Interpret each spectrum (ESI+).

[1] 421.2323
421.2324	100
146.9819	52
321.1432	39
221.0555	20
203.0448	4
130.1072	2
C18H39NaO7P+; most likely C18H39O7P as [M+Na]+. No structure assigned. tR 6.6 min.
Candidates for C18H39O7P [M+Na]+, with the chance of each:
- Tri(butoxyethyl)phosphate, CCCCOCCOP(=O)(OCCOCCCC)OCCOCCCC 0.17
- other 0.83

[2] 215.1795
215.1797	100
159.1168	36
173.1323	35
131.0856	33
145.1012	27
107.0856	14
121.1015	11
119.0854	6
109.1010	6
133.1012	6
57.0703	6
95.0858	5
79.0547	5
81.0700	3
Composition C16H23+; not identified further. tR 6.6 min.

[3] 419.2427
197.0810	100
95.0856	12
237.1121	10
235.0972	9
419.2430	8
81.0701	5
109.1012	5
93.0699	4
Composition C24H35O6+; not identified further. Class: Prenol lipids. tR 6.7 min.

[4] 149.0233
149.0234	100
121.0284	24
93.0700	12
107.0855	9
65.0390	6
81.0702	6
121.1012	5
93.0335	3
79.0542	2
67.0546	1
Composition C8H5O3+; not identified further. tR 6.7 min.

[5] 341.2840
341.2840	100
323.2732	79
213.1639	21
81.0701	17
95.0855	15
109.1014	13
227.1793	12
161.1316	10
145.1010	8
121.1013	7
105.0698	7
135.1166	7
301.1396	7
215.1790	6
Composition C24H37O+; not identified further. tR 6.7 min.
Candidates, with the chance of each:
- CC(CCC=O)C1CCC2C3CCC4CC(O)CCC4(C)C3=CCC12C as [M+H-H2O]+ 0.04
- CC(=O)CCCC1CCC2C3CC=C4CC(O)CCC4(C)C3CCC12C as [M+H-H2O]+ 0.03
- Lithocholic acid, CC(CCC(=O)O)C1CCC2C3CCC4CC(O)CCC4(C)C3CCC12C as [M+H-2H2O]+ 0.03
- other 0.90

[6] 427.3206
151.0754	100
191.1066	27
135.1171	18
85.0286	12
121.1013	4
Composition C28H43O3+; not identified further. tR 6.9 min.

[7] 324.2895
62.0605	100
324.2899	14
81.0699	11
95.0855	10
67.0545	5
[M+H]+ of NAE 18:2, C20H37NO2. tR 6.9 min.

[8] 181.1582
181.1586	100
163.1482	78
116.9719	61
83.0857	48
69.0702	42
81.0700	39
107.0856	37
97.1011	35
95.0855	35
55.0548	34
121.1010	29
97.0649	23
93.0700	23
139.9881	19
Composition C12H21O+; not identified further. tR 6.9 min.

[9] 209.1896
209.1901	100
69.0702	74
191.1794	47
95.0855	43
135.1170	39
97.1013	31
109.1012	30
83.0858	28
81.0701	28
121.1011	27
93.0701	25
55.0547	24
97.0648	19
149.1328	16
Composition C14H25O+; not identified further. Class: Fatty Acyls. tR 7.0 min.

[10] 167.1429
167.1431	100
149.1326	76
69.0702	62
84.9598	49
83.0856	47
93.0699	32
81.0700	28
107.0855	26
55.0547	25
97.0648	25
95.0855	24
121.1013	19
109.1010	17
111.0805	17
Composition C11H19O+; not identified further. tR 7.0 min.

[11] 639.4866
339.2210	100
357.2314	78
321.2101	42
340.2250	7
Not annotated. tR 7.0 min.

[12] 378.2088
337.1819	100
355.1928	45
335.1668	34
No confident match or formula. tR 7.0 min.

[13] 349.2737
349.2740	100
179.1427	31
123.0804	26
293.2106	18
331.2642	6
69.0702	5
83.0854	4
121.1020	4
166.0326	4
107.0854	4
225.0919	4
Composition C22H37O3+; not identified further. tR 7.0 min.

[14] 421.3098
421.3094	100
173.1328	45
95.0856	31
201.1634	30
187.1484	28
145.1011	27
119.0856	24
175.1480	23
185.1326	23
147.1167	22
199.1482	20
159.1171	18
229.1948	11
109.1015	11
Composition C29H41O2+; not identified further. tR 7.0 min.

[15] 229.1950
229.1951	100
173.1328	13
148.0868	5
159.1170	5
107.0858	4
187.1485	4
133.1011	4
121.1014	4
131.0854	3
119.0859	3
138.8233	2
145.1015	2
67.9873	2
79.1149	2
Composition C17H25+; not identified further. tR 7.1 min.

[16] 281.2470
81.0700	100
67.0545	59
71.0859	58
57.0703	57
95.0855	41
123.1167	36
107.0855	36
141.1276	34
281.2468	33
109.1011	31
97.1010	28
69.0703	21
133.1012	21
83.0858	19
Composition C18H33O2+; not identified further. Class: Fatty Acyls. tR 7.1 min.

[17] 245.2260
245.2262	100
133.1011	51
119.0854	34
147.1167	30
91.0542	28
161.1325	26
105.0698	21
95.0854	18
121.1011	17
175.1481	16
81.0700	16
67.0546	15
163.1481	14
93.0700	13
Composition C18H29+; not identified further. tR 7.2 min.

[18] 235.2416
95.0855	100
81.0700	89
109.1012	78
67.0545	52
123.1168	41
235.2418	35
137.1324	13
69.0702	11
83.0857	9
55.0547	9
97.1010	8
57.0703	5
Composition C17H31+; not identified further. tR 7.2 min.
Candidates, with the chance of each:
- heptadeca-8,10-dien-7-ol, CCCCCCC=CC=CC(O)CCCCCC as [M+H-H2O]+ 0.08
- heptadeca-9,11-dien-8-ol, CCCCCC=CC=CC(O)CCCCCCC as [M+H-H2O]+ 0.08
- heptadeca-7,9-dien-6-ol, CCCCCCCC=CC=CC(O)CCCCC as [M+H-H2O]+ 0.08
- 3Z,6Z,9Z-Heptadecatriene, CCC=CCC=CCC=CCCCCCCC as [M+H]+ 0.08
- other 0.68

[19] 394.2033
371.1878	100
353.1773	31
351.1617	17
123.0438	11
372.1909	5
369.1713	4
Unknown. tR 7.2 min.

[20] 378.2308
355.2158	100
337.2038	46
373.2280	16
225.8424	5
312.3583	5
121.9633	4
No confident match or formula. tR 7.2 min.

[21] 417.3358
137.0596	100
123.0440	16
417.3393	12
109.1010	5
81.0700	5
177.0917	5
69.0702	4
Composition C27H45O3+; not identified further. tR 7.2 min.

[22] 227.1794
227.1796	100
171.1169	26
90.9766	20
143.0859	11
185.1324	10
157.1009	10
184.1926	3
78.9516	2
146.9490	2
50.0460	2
Composition C17H23+; not identified further. tR 7.2 min.

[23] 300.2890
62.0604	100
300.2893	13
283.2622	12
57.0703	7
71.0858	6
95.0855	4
Neutral formula C18H37NO2 ([M+H]+); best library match Palmitoylethanolamide, SMILES CCCCCCCCCCCCCCCC(=O)NCCO. Branching and double-bond position are not determined by this spectrum. tR 7.3 min.

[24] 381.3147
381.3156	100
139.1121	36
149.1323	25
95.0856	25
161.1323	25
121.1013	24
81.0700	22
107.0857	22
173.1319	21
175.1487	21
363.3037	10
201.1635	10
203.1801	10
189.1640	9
Composition C27H41O+; not identified further. tR 7.3 min.

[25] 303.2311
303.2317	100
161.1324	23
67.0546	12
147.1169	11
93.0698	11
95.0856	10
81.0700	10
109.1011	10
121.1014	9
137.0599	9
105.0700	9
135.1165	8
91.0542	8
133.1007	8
Composition C20H31O2+; not identified further. Class: Fatty Acyls. tR 7.4 min.

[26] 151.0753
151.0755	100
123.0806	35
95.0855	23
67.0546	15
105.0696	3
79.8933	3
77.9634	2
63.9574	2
Composition C9H11O2+; not identified further. tR 7.5 min.

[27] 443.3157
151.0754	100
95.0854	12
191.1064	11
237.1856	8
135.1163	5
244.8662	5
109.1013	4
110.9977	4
Composition C28H43O4+; not identified further. tR 7.6 min.

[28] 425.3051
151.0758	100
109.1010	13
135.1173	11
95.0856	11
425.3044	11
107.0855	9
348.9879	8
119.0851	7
Ion formula probably C28H41O3+. tR 7.6 min.

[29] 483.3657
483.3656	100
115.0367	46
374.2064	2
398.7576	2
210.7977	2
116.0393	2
No annotation. tR 7.7 min.

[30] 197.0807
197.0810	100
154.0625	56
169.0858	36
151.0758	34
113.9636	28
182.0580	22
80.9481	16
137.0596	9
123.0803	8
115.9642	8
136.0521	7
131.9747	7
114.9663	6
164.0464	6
C10H13O4+; most likely C10H12O4 as [M+H]+. No structure assigned. tR 7.7 min.
Candidates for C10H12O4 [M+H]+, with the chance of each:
- 4,5-dimethoxy-3,6-dimethylcyclohexa-3,5-diene-1,2-dione, COC1=C(C)C(=O)C(=O)C(C)=C1OC 0.06
- Aurantiogliocladin, COC1=C(OC)C(=O)C(C)=C(C)C1=O 0.06
- other 0.88

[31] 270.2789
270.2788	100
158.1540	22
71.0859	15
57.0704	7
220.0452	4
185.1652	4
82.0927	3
C17H36NO+; most likely C17H35NO as [M+H]+. No structure assigned. tR 7.9 min.
Candidates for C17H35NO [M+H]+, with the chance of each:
- N,N-bis(2-ethylhexyl)formamide, CCCCC(CC)CN(C=O)CC(CC)CCCC 0.28
- N,N-dioctylformamide, CCCCCCCCN(C=O)CCCCCCCC 0.06
- N-octylnonanamide, CCCCCCCCNC(=O)CCCCCCCC 0.04
- other 0.62

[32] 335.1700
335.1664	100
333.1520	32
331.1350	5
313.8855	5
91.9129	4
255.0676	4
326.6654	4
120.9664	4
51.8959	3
Unassigned. tR 7.9 min.

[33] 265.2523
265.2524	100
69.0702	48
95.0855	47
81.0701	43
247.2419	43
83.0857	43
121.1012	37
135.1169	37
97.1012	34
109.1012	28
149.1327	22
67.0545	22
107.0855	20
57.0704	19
Composition C18H33O+; not identified further. tR 8.0 min.

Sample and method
Organism: Mus musculus
MS platform: Q Exactive
Strain: C57BL/6N
Method: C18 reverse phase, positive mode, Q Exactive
Material: feces
Latitude and longitude as deposited: 40.10 N, 107.25 W
Time: day -1
Setting: normal light:dark cycle
Treatment: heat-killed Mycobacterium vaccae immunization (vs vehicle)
Social defeat: SHC
Dataset: ONR Primary - Stool
MassIVE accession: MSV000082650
